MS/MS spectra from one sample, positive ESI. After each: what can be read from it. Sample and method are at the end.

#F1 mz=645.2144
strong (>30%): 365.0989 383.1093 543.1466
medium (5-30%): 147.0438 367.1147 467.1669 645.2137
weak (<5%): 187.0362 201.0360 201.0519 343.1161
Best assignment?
C30H38NaO14+; most likely C30H38O14 as [M+Na]+. No structure assigned. Class: Prenol lipids. Retention time: 5.9 min.
Peak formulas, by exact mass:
m/z 147.0438 C9H7O2+
m/z 365.0989 C19H18NaO6+
m/z 367.1147 C19H20NaO6+
m/z 383.1093 C19H20NaO7+
m/z 467.1669 C24H28NaO8+ (loss of C6H10O6)
m/z 543.1466 C25H28NaO12+ (loss of C5H10O2)
m/z 645.2137 precursor

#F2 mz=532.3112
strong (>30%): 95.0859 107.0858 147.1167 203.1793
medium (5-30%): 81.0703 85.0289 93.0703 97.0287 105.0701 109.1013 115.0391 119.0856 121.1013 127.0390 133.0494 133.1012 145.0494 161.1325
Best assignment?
C26H46NO10+; most likely C26H42O10 as [M+NH4]+. No structure assigned. Class: Prenol lipids. Retention time: 6.3 min.
Peak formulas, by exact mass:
m/z 81.0703 C6H9+
m/z 85.0289 C4H5O2+
m/z 93.0703 C7H9+
m/z 95.0859 C7H11+
m/z 97.0287 C5H5O2+
m/z 105.0701 C8H9+
m/z 107.0858 C8H11+
m/z 109.1013 C8H13+
m/z 115.0391 C5H7O3+
m/z 119.0856 C9H11+
m/z 121.1013 C9H13+
m/z 127.0390 C6H7O3+
m/z 133.0494 C5H9O4+
m/z 133.1012 C10H13+
m/z 145.0494 C6H9O4+
m/z 147.1167 C11H15+
m/z 161.1325 C12H17+
m/z 203.1793 C15H23+

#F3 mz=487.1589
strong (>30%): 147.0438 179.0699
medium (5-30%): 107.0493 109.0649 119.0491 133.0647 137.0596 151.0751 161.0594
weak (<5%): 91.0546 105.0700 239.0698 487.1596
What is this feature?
Best ion formula, uncertain: C25H27O10+. Retention time: 5.9 min.
Peak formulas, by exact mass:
m/z 107.0493 C7H7O+
m/z 109.0649 C7H9O+
m/z 119.0491 C8H7O+
m/z 133.0647 C9H9O+
m/z 137.0596 C8H9O2+
m/z 147.0438 C9H7O2+
m/z 151.0751 C9H11O2+
m/z 239.0698 C15H11O3+
m/z 487.1596 precursor

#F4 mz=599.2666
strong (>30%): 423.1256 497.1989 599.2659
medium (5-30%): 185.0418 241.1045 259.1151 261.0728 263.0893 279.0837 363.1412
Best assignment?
C27H44NaO13+; most likely C27H44O13 as [M+Na]+. No structure assigned. Class: Prenol lipids. Retention time: 6.2 min.
Peak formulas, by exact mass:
m/z 185.0418 C6H10NaO5+
m/z 241.1045 C10H18NaO5+
m/z 259.1151 C10H20NaO6+
m/z 261.0728 C12H14NaO5+
m/z 263.0893 C12H16NaO5+
m/z 279.0837 C12H16NaO6+
m/z 363.1412 C17H24NaO7+
m/z 423.1256 C18H24NaO10+ (loss of C9H20O3)
m/z 497.1989 C22H34NaO11+ (loss of C5H10O2)
m/z 599.2659 precursor

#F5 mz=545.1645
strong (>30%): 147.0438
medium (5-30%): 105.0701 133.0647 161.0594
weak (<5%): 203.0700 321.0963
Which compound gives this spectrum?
Composition C27H29O12+; not identified further. Retention time: 6.3 min.
Peak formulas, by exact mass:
m/z 105.0701 C8H9+
m/z 133.0647 C9H9O+
m/z 147.0438 C9H7O2+

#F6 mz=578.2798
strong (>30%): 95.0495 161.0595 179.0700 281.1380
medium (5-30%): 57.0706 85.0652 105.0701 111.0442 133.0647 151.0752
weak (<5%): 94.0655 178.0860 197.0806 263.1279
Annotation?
C26H44NO13+; most likely C26H40O13 as [M+NH4]+. No structure assigned. Retention time: 6.3 min.
Peak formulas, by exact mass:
m/z 57.0706 C4H9+
m/z 85.0652 C5H9O+
m/z 95.0495 C6H7O+
m/z 105.0701 C8H9+
m/z 111.0442 C6H7O2+
m/z 133.0647 C9H9O+
m/z 151.0752 C9H11O2+
m/z 178.0860 C10H12NO2+
m/z 281.1380 C15H21O5+

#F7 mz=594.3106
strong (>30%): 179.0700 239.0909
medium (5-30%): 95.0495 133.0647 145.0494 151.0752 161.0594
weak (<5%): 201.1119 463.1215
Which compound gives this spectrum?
C27H48NO13+; most likely C27H44O13 as [M+NH4]+. No structure assigned. Retention time: 6.2 min.
Peak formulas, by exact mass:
m/z 95.0495 C6H7O+
m/z 133.0647 C9H9O+
m/z 145.0494 C6H9O4+
m/z 151.0752 C9H11O2+
m/z 201.1119 C10H17O4+
m/z 239.0909 C12H15O5+

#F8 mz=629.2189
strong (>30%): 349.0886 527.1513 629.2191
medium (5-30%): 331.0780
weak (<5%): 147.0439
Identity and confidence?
C30H38NaO13+; most likely C30H38O13 as [M+Na]+. No structure assigned. Class: Prenol lipids. Retention time: 5.9 min.
Peak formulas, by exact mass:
m/z 331.0780 C15H16NaO7+
m/z 349.0886 C15H18NaO8+
m/z 527.1513 C25H28NaO11+ (loss of C5H10O2)
m/z 629.2191 precursor
Chance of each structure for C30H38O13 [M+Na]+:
CC(C)CC(=O)OC1OC=C(COC2OC(CO)C(O)C(O)C2OC(=O)C=Cc2ccc(O)cc2)C2C=CC(O)(CO)C12 (in silico), p=10%
none of these, p=90%

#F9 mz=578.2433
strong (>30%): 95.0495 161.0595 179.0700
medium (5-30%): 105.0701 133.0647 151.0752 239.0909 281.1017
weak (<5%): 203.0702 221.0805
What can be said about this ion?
C25H40NO14+; most likely C25H36O14 as [M+NH4]+. No structure assigned. Class: Prenol lipids. Retention time: 5.8 min.
Peak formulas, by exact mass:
m/z 95.0495 C6H7O+
m/z 105.0701 C8H9+
m/z 133.0647 C9H9O+
m/z 151.0752 C9H11O2+
m/z 203.0702 C12H11O3+
m/z 221.0805 C12H13O4+
m/z 239.0909 C12H15O5+
m/z 281.1017 C14H17O6+
Chance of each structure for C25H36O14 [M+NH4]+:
CC(=O)OCC1(O)C(OC(C)=O)CC2C(COC3OC(CO)C(O)C(O)C3=O)=COC(OC(=O)CC(C)C)C21 (in silico), p=13%
none of these, p=87%

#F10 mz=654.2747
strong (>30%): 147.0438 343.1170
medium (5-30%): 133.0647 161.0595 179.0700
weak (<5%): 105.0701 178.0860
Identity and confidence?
Composition C31H44NO14+; not identified further. Retention time: 6.2 min.
Peak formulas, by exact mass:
m/z 105.0701 C8H9+
m/z 133.0647 C9H9O+
m/z 147.0438 C9H7O2+
m/z 343.1170 C19H19O6+

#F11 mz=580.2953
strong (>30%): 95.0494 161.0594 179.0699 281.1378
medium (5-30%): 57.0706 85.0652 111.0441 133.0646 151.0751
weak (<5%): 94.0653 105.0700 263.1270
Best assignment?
C26H46NO13+; most likely C26H42O13 as [M+NH4]+. No structure assigned. Class: Prenol lipids. Retention time: 5.9 min.
Peak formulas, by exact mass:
m/z 57.0706 C4H9+
m/z 85.0652 C5H9O+
m/z 95.0494 C6H7O+
m/z 111.0441 C6H7O2+
m/z 133.0646 C9H9O+
m/z 151.0751 C9H11O2+
m/z 281.1378 C15H21O5+
Chance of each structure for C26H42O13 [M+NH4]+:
CC(C)CC(=O)OCC1(O)C(O)CC2C(COC3OC(CO)C(O)C(O)C3O)=COC(OC(=O)CC(C)C)C21 (in silico), p=20%
CC(C)CC(=O)OCC1=COC(OC(=O)CC(C)C)C2C1CC(O)C2(O)COC1OC(CO)C(O)C(O)C1O (in silico), p=3%
none of these, p=77%

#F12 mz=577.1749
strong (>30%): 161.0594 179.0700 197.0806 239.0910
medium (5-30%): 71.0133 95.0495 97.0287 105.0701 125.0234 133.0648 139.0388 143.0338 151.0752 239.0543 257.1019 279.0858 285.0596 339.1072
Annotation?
Composition C24H33O16+; not identified further. Retention time: 6.1 min.
Peak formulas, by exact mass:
m/z 71.0133 C3H3O2+
m/z 95.0495 C6H7O+
m/z 97.0287 C5H5O2+
m/z 105.0701 C8H9+
m/z 125.0234 C6H5O3+
m/z 133.0648 C9H9O+
m/z 139.0388 C7H7O3+
m/z 143.0338 C6H7O4+
m/z 151.0752 C9H11O2+
m/z 197.0806 C10H13O4+
m/z 239.0543 C11H11O6+
m/z 239.0910 C12H15O5+
m/z 257.1019 C12H17O6+
m/z 279.0858 C14H15O6+
m/z 339.1072 C16H19O8+

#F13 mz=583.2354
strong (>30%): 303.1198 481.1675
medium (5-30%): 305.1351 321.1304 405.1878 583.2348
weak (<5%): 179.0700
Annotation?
C26H40NaO13+; most likely C26H40O13 as [M+Na]+. No structure assigned. Class: Prenol lipids. Retention time: 6.3 min.
Peak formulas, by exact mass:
m/z 303.1198 C15H20NaO5+
m/z 321.1304 C15H22NaO6+
m/z 405.1878 C20H30NaO7+ (loss of C6H10O6)
m/z 481.1675 C21H30NaO11+ (loss of C5H10O2)
m/z 583.2348 precursor
Chance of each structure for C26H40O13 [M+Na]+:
CC(C)CC(=O)OCC1(O)C(O)CC2C(COC3OC(CO)C(O)C(=O)C3O)=COC(OC(=O)CC(C)C)C21 (in silico), p=10%
none of these, p=90%

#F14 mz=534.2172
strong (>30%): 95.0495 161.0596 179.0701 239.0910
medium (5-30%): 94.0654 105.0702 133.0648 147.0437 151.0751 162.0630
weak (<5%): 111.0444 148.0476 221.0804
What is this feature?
C23H36NO13+; most likely C23H32O13 as [M+NH4]+. No structure assigned. Retention time: 6.0 min.
Peak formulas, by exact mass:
m/z 95.0495 C6H7O+
m/z 105.0702 C8H9+
m/z 133.0648 C9H9O+
m/z 147.0437 C9H7O2+
m/z 151.0751 C9H11O2+
m/z 221.0804 C12H13O4+
m/z 239.0910 C12H15O5+

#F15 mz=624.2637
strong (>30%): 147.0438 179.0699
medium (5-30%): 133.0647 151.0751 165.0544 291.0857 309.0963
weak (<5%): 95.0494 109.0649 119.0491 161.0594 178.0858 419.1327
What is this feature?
C30H42NO13+; most likely C30H38O13 as [M+NH4]+. No structure assigned. Class: Prenol lipids. Retention time: 5.9 min.
Peak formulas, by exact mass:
m/z 95.0494 C6H7O+
m/z 133.0647 C9H9O+
m/z 147.0438 C9H7O2+
m/z 151.0751 C9H11O2+
m/z 165.0544 C9H9O3+
m/z 178.0858 C10H12NO2+
m/z 291.0857 C15H15O6+
m/z 309.0963 C15H17O7+

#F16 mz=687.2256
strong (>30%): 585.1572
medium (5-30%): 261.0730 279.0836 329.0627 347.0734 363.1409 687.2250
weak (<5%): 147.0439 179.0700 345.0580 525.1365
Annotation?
C32H40NaO15+; most likely C32H40O15 as [M+Na]+. No structure assigned. Retention time: 6.2 min.
Peak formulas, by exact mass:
m/z 261.0730 C12H14NaO5+
m/z 279.0836 C12H16NaO6+
m/z 329.0627 C15H14NaO7+
m/z 347.0734 C15H16NaO8+
m/z 363.1409 C17H24NaO7+
m/z 525.1365 C25H26NaO11+ (loss of C7H14O4)
m/z 585.1572 C27H30NaO13+ (loss of C5H10O2)
m/z 687.2250 precursor

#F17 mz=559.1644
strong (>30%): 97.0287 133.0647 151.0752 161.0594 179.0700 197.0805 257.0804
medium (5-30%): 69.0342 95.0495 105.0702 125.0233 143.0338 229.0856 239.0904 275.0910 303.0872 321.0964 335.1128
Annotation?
Composition C24H31O15+; not identified further. Retention time: 6.1 min.
Peak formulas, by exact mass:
m/z 69.0342 C4H5O+
m/z 95.0495 C6H7O+
m/z 97.0287 C5H5O2+
m/z 105.0702 C8H9+
m/z 125.0233 C6H5O3+
m/z 133.0647 C9H9O+
m/z 143.0338 C6H7O4+
m/z 151.0752 C9H11O2+
m/z 197.0805 C10H13O4+
m/z 229.0856 C14H13O3+
m/z 257.0804 C15H13O4+
m/z 275.0910 C15H15O5+
m/z 303.0872 C16H15O6+
m/z 321.0964 C16H17O7+
m/z 335.1128 C17H19O7+

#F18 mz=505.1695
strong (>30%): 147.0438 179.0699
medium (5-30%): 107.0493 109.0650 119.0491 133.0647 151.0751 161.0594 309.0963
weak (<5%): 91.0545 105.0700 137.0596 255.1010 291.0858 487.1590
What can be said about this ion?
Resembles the [M+H-H2O]+ spectrum of a known compound (C=C1C(O)CC2C(C(=O)O)=COC(OC3OC(COC(=O)C=Cc4ccc(O)cc4)C(O)C(O)C3O)C12, m/z 503.1548); the precursor differs by +H2. Ion formula C25H29O11+. The formula is firmer than the structure. Retention time: 5.9 min.
Peak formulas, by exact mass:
m/z 91.0545 C7H7+
m/z 105.0700 C8H9+
m/z 107.0493 C7H7O+
m/z 109.0650 C7H9O+
m/z 119.0491 C8H7O+
m/z 133.0647 C9H9O+
m/z 147.0438 C9H7O2+
m/z 151.0751 C9H11O2+
m/z 255.1010 C16H15O3+
m/z 291.0858 C15H15O6+
m/z 309.0963 C15H17O7+ (loss of C10H12O4)
m/z 487.1590 C25H27O10+ (loss of H2O)

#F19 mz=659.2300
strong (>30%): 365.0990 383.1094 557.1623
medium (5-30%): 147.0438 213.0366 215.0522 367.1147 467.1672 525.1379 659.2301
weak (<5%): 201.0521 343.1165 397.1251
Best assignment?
C31H40NaO14+; most likely C31H40O14 as [M+Na]+. No structure assigned. Retention time: 6.3 min.
Peak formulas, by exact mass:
m/z 147.0438 C9H7O2+
m/z 213.0366 C7H10NaO6+
m/z 215.0522 C7H12NaO6+
m/z 365.0990 C19H18NaO6+
m/z 367.1147 C19H20NaO6+
m/z 383.1094 C19H20NaO7+
m/z 397.1251 C20H22NaO7+
m/z 467.1672 C24H28NaO8+ (loss of C7H12O6)
m/z 525.1379 C25H26NaO11+ (loss of C6H14O3)
m/z 557.1623 C26H30NaO12+ (loss of C5H10O2)
m/z 659.2301 precursor

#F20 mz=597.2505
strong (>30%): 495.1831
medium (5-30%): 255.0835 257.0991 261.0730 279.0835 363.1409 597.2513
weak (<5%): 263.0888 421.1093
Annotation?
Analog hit: a known compound | CC(=O)OCC1(O)C(O)CC2C(COC3OC(CO)C(O)C(O)C3O)=COC(OC(=O)CC(C)C)C21 | [M+Na]+ | delta +54.0470 | +C4H6. So [M+Na]+ of C27H42O13. The scaffold is a hypothesis. Retention time: 6.5 min.
Peak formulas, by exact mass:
m/z 255.0835 C10H16NaO6+
m/z 257.0991 C10H18NaO6+
m/z 261.0730 C12H14NaO5+
m/z 263.0888 C12H16NaO5+
m/z 279.0835 C12H16NaO6+
m/z 363.1409 C17H24NaO7+
m/z 495.1831 C22H32NaO11+ (loss of C5H10O2)
m/z 597.2513 precursor

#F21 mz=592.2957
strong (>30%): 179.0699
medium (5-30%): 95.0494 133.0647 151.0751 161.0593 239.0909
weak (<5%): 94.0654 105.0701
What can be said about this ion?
Composition C27H46NO13+; not identified further. Retention time: 6.5 min.
Peak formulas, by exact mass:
m/z 95.0494 C6H7O+
m/z 133.0647 C9H9O+
m/z 151.0751 C9H11O2+
m/z 239.0909 C12H15O5+

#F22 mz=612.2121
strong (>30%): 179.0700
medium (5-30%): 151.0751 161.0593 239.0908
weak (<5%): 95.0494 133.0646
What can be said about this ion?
Composition C24H38NO17+; not identified further. Class: Prenol lipids. Retention time: 6.1 min.
Peak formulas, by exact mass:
m/z 133.0646 C9H9O+
m/z 151.0751 C9H11O2+
m/z 239.0908 C12H15O5+

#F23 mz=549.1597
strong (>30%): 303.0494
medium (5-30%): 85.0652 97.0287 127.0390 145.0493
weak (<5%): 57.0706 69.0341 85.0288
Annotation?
C26H29O13+; most likely C26H28O13 as [M+H]+. No structure assigned. Class: Flavonoids. Retention time: 6.2 min.
Peak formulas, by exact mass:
m/z 57.0706 C4H9+
m/z 85.0288 C4H5O2+
m/z 85.0652 C5H9O+
m/z 97.0287 C5H5O2+
m/z 127.0390 C6H7O3+
m/z 145.0493 C6H9O4+
m/z 303.0494 C15H11O7+

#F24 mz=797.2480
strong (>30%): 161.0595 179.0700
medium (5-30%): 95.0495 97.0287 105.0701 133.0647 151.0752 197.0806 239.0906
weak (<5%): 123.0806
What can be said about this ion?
Composition C36H45O20+; not identified further. Retention time: 6.2 min.
Peak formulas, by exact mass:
m/z 95.0495 C6H7O+
m/z 97.0287 C5H5O2+
m/z 105.0701 C8H9+
m/z 133.0647 C9H9O+
m/z 151.0752 C9H11O2+
m/z 197.0806 C10H13O4+

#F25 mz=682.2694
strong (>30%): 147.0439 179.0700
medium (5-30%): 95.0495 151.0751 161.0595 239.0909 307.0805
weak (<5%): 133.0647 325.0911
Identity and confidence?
C32H44NO15+; most likely C32H40O15 as [M+NH4]+. No structure assigned. Retention time: 6.2 min.
Peak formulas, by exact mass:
m/z 95.0495 C6H7O+
m/z 133.0647 C9H9O+
m/z 147.0439 C9H7O2+
m/z 151.0751 C9H11O2+
m/z 239.0909 C12H15O5+
m/z 307.0805 C15H15O7+
m/z 325.0911 C15H17O8+

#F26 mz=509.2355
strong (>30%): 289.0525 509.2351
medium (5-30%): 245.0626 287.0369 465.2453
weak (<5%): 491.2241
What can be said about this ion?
C24H38NaO10+; most likely C24H38O10 as [M+Na]+. No structure assigned. Retention time: 5.9 min.
Peak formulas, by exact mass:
m/z 245.0626 C8H14NaO7+
m/z 287.0369 C9H12NaO9+
m/z 289.0525 C9H14NaO9+
m/z 465.2453 C23H38NaO8+ (loss of CO2)
m/z 491.2241 C24H36NaO9+ (loss of H2O)
m/z 509.2351 precursor

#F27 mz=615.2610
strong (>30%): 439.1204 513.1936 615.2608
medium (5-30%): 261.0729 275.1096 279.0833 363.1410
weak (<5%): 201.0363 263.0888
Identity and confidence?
C27H44NaO14+; most likely C27H44O14 as [M+Na]+. No structure assigned. Retention time: 6.0 min.
Peak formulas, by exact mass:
m/z 201.0363 C6H10NaO6+
m/z 261.0729 C12H14NaO5+
m/z 263.0888 C12H16NaO5+
m/z 275.1096 C10H20NaO7+
m/z 279.0833 C12H16NaO6+
m/z 363.1410 C17H24NaO7+
m/z 439.1204 C18H24NaO11+ (loss of C9H20O3)
m/z 513.1936 C22H34NaO12+ (loss of C5H10O2)
m/z 615.2608 precursor

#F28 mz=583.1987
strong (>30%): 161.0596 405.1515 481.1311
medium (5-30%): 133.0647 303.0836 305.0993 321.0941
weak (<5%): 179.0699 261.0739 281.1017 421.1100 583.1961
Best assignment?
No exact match. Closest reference: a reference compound, CC(=O)OCC1(O)C(OC(C)=O)CC2C(COC3OC(CO)C(O)C(O)C3OC(C)=O)=COC(OC(=O)CC(C)C)C21 ([M+Na]+ 627.2259), shifted by -44.0262 (-C2H4O). So [M+Na]+ of C25H36O14. The scaffold is a hypothesis. Retention time: 5.8 min.
Peak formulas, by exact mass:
m/z 303.0836 C14H16NaO6+
m/z 305.0993 C14H18NaO6+
m/z 321.0941 C14H18NaO7+
m/z 405.1515 C19H26NaO8+ (loss of C6H10O6)
m/z 421.1100 C18H22NaO10+ (loss of C7H14O4)
m/z 481.1311 C20H26NaO12+ (loss of C5H10O2)
m/z 583.1961 precursor

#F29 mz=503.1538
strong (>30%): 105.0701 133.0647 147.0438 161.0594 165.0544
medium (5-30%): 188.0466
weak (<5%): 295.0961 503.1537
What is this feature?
Composition C25H27O11+; not identified further. Retention time: 5.9 min.
Peak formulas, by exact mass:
m/z 105.0701 C8H9+
m/z 133.0647 C9H9O+
m/z 147.0438 C9H7O2+
m/z 165.0544 C9H9O3+
m/z 503.1537 precursor

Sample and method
Source: Viburnum dentatum
MS platform: Orbitrap Fusion
Setting: botanical garden, adult live plants
Material: leaf
Data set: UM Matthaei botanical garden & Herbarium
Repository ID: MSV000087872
